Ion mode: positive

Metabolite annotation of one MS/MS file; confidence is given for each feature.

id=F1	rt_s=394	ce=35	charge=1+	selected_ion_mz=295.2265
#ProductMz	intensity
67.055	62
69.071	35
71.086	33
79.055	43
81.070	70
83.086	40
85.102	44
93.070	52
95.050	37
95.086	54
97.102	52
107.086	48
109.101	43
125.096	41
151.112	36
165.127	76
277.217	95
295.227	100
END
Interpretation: Composition C18H31O3+; not identified further.
Fragment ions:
  295.227 = precursor
  277.217 = C18H29O2+ (H2O lost)
  165.127 = C11H17O+
  151.112 = C10H15O+
  125.096 = C8H13O+
  109.101 = C8H13+
  107.086 = C8H11+
  97.102 = C7H13+
  95.086 = C7H11+
  95.050 = C6H7O+
  93.070 = C7H9+
  85.102 = C6H13+
  83.086 = C6H11+
  81.070 = C6H9+
  79.055 = C6H7+
  71.086 = C5H11+
  69.071 = C5H9+
  67.055 = C5H7+

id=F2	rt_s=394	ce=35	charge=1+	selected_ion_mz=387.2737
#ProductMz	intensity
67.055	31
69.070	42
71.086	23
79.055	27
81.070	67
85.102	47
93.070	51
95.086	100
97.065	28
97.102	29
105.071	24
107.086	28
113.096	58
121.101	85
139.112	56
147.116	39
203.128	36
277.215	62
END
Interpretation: Composition C21H39O6+; not identified further.
Fragment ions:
  203.128 = C10H19O4+
  147.116 = C11H15+
  139.112 = C9H15O+
  121.101 = C9H13+
  113.096 = C7H13O+
  107.086 = C8H11+
  105.071 = C8H9+
  97.102 = C7H13+
  97.065 = C6H9O+
  95.086 = C7H11+
  93.070 = C7H9+
  85.102 = C6H13+
  81.070 = C6H9+
  79.055 = C6H7+
  71.086 = C5H11+
  69.070 = C5H9+
  67.055 = C5H7+

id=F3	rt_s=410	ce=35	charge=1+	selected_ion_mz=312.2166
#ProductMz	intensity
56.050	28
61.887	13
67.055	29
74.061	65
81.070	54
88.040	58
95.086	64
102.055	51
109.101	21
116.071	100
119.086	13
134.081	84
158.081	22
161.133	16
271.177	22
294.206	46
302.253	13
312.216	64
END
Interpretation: Composition C17H30NO4+; not identified further.
Fragment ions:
  312.216 = precursor
  294.206 = C17H28NO3+ (H2O lost)
  161.133 = C12H17+
  158.081 = C7H12NO3+
  134.081 = C5H12NO3+
  119.086 = C9H11+
  116.071 = C5H10NO2+
  109.101 = C8H13+
  102.055 = C4H8NO2+
  95.086 = C7H11+
  88.040 = C3H6NO2+
  81.070 = C6H9+
  74.061 = C3H8NO+
  67.055 = C5H7+
  56.050 = C3H6N+

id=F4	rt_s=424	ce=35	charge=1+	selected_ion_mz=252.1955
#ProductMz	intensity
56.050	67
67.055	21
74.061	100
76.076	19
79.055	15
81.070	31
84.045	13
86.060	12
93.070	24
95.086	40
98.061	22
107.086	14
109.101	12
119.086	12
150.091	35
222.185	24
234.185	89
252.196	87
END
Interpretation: Composition C15H26NO2+; not identified further. May be an in-source fragment.
Fragment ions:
  252.196 = precursor
  234.185 = C15H24NO+ (H2O lost)
  222.185 = C14H24NO+ (CH2O lost)
  150.091 = C9H12NO+
  119.086 = C9H11+
  109.101 = C8H13+
  107.086 = C8H11+
  98.061 = C5H8NO+
  95.086 = C7H11+
  93.070 = C7H9+
  86.060 = C4H8NO+
  84.045 = C4H6NO+
  81.070 = C6H9+
  79.055 = C6H7+
  76.076 = C3H10NO+
  74.061 = C3H8NO+
  67.055 = C5H7+
  56.050 = C3H6N+

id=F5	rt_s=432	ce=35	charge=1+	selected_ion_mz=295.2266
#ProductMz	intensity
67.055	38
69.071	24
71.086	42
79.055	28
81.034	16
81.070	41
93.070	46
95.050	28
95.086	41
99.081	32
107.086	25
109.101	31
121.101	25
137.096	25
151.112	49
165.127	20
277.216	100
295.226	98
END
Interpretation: Likely formula C18H30O3 ([M+H]+, ion C18H31O3+).
Fragment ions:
  295.226 = precursor
  277.216 = C18H29O2+ (H2O lost)
  165.127 = C11H17O+
  151.112 = C10H15O+
  137.096 = C9H13O+
  121.101 = C9H13+
  109.101 = C8H13+
  107.086 = C8H11+
  99.081 = C6H11O+
  95.086 = C7H11+
  95.050 = C6H7O+
  93.070 = C7H9+
  81.070 = C6H9+
  81.034 = C5H5O+
  79.055 = C6H7+
  71.086 = C5H11+
  69.071 = C5H9+
  67.055 = C5H7+

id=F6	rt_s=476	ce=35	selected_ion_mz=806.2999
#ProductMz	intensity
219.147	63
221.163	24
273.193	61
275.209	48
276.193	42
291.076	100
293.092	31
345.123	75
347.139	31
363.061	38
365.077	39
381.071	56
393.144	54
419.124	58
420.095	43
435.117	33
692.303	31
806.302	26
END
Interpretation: Not annotated.

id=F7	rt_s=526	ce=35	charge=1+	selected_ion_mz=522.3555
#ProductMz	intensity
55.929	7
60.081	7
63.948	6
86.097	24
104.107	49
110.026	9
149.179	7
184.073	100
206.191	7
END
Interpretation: Level 3: LPC 18:1 | C26H52NO7P | [M+H]+. The chain is known only by its carbons and double bonds.
Fragment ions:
  206.191 = C14H24N+
  184.073 = C5H15NO4P+
  104.107 = C5H14NO+
  86.097 = C5H12N+
  60.081 = C3H10N+
